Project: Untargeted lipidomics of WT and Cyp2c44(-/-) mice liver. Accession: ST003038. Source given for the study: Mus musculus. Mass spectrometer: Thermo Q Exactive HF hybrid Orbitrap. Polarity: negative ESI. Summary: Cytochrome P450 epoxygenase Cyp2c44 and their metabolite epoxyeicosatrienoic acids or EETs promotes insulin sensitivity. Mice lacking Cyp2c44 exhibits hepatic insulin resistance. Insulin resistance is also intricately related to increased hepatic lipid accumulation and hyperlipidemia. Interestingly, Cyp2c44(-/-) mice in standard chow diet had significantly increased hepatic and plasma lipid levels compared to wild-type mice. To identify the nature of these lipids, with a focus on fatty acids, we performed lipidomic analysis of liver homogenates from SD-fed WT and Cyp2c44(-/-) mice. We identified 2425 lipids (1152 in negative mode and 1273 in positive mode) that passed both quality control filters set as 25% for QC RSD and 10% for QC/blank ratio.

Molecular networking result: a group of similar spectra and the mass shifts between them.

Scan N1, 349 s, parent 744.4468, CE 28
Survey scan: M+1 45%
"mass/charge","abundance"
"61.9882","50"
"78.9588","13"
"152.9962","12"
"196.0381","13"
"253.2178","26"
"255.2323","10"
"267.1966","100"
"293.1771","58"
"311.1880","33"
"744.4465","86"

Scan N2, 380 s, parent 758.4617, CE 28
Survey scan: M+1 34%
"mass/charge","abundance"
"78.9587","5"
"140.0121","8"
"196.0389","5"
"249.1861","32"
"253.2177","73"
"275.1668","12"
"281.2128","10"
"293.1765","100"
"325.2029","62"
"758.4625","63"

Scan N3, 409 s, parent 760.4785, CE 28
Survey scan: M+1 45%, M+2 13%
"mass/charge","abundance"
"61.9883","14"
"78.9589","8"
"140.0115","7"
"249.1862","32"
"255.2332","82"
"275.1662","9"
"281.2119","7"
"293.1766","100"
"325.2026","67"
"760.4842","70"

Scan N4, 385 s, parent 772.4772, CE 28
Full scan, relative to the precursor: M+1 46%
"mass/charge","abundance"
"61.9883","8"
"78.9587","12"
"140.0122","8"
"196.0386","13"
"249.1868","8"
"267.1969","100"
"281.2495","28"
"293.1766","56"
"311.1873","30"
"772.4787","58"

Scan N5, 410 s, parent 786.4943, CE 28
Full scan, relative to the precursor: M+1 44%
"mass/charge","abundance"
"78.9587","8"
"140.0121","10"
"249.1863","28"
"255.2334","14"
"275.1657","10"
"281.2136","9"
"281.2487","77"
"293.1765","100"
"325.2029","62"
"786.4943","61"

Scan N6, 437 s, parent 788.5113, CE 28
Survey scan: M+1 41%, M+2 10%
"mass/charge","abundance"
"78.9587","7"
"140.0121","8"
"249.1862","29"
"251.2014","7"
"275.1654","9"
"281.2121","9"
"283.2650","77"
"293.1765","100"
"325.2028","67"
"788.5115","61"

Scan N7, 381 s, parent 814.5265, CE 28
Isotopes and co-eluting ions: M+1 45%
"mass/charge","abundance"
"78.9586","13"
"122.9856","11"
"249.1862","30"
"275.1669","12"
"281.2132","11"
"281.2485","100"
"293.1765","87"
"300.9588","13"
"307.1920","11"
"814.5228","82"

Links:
N2 to N3: +2.0168, +H2
N3 to N6: +28.0328, +C2H4
N3 to N5: +26.0158, +C2H2
N5 to N7: +28.0323, +C2H4
N4 to N5: +14.0171, +CH2
N1 to N4: +28.0304, +C2H4

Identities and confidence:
N3: Fragments: 293.1766 C17H25O4-, 255.2332 C16H31O2-. [M-H]- of C39H72NO11P. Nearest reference: PE 34:3;O3; the fit is partial. Only the total of carbons and double bonds is known.
N2: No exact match. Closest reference: PE 34:3;O3 ([M-H]- 760.4770), shifted by -2.0157 (-H2). So [M-H]- of C39H70NO11P. Most simply two fewer hydrogens (one more ring or double bond), position undetermined. The link is tentative.
N6: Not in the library, but it fragments like PE 34:3;O3 offset by +28.0313 = +C2H4. Ion C41H75NO11P-, neutral C41H76NO11P. Suggests C2H4 more (chain two carbons longer, or two methyls). The formula is firmer than the structure.
N5: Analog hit: PE 34:3;O3 | [M-H]- | delta +26.0157 | +C2H2. Likely C41H74NO11P, observed as [M-H]-. Likely change: C2H2 more (two carbons and a double bond). The formula is firmer than the structure.
N7: Propagated from N5 (+C2H4): C43H78NO11P as [M-H]-.
N4: N5 -CH2, so C40H72NO11P as [M-H]-; structure inferred from the neighbour only.
N1: Precursor ion composition C38H67NO11P-; no structure assigned.
